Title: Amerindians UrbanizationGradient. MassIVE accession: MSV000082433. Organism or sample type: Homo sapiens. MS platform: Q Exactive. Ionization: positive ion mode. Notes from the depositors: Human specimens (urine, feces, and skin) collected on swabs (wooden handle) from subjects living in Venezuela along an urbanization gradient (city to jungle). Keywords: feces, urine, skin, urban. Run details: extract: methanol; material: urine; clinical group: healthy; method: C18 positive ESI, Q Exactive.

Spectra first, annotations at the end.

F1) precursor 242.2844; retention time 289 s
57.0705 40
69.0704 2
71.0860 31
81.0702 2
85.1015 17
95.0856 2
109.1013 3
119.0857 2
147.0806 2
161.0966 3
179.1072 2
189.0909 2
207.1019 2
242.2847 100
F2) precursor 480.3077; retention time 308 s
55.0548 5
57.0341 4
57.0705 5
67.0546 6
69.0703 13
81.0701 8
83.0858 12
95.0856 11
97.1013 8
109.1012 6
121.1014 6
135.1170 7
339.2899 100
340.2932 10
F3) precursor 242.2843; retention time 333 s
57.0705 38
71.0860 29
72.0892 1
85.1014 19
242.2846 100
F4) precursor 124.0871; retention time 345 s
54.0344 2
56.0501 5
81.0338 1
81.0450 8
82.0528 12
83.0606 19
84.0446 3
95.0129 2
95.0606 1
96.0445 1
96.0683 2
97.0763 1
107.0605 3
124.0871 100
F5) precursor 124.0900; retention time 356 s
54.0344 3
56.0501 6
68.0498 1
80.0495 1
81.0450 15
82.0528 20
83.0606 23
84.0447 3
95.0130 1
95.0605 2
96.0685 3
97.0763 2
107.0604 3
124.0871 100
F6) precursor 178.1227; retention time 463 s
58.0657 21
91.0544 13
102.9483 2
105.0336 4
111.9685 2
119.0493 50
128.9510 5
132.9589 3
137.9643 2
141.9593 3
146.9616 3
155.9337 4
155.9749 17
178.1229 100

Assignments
F1 (242.2844): Ion formula C16H36N+; adduct and structure open. Class: Organonitrogen compounds. Estimated probability 1.00.
Fragment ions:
- 57.0705 C4H9+
- 69.0704 C5H9+
- 71.0860 C5H11+
- 85.1015 C6H13+
- 242.2847 precursor
F2 (480.3077): Lipid: LPE 18:1 (C23H46NO7P, [M+H]+).
Fragment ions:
- 55.0548 C4H7+
- 57.0341 C3H5O+
- 57.0705 C4H9+
- 67.0546 C5H7+
- 69.0703 C5H9+
- 81.0701 C6H9+
- 83.0858 C6H11+
- 95.0856 C7H11+
- 97.1013 C7H13+
- 109.1012 C8H13+
- 121.1014 C9H13+
- 135.1170 C10H15+
- 339.2899 C21H39O3+
F3 (242.2843): Ion formula C16H36N+; adduct and structure open.
Fragment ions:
- 57.0705 C4H9+
- 71.0860 C5H11+
- 85.1014 C6H13+
- 242.2846 precursor
F4 (124.0871): Ion formula C6H10N3+; adduct and structure open. Estimated probability 1.00.
Fragment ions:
- 54.0344 C3H4N+ (C3H6N2 lost)
- 56.0501 C3H6N+ (C3H4N2 lost)
- 81.0450 C4H5N2+ (C2H5N lost)
- 83.0606 C4H7N2+ (C2H3N lost)
- 95.0606 C5H7N2+ (CH3N lost)
- 97.0763 C5H9N2+ (HCN lost)
- 107.0605 C6H7N2+ (NH3 lost)
- 124.0871 precursor
F5 (124.0900): Ion formula C6H10N3+; adduct and structure open. Estimated probability 0.92.
Fragment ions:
- 54.0344 C3H4N+ (C3H6N2 lost)
- 56.0501 C3H6N+ (C3H4N2 lost)
- 81.0450 C4H5N2+ (C2H5N lost)
- 83.0606 C4H7N2+ (C2H3N lost)
- 95.0605 C5H7N2+ (CH3N lost)
- 97.0763 C5H9N2+ (HCN lost)
- 107.0604 C6H7N2+ (NH3 lost)
- 124.0871 precursor
F6 (178.1227): Ion formula C11H16NO+; adduct and structure open.
Ranked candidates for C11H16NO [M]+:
- 28% (2-formylphenyl)methyl-trimethylazanium, C[N+](C)(C)Cc1ccccc1C=O
- 17% trimethyl(phenacyl)azanium, C[N+](C)(C)CC(=O)c1ccccc1
- 11% (3-formylphenyl)methyl-trimethylazanium, C[N+](C)(C)Cc1cccc(C=O)c1
- 7% (4-formylphenyl)methyl-trimethylazanium, C[N+](C)(C)Cc1ccc(C=O)cc1
- 37% none of these
Fragment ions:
- 58.0657 C3H8N+
- 91.0544 C7H7+ (C4H9NO lost)
- 105.0336 C7H5O+ (C4H11N lost)
- 119.0493 C8H7O+ (C3H9N lost)
- 178.1229 precursor
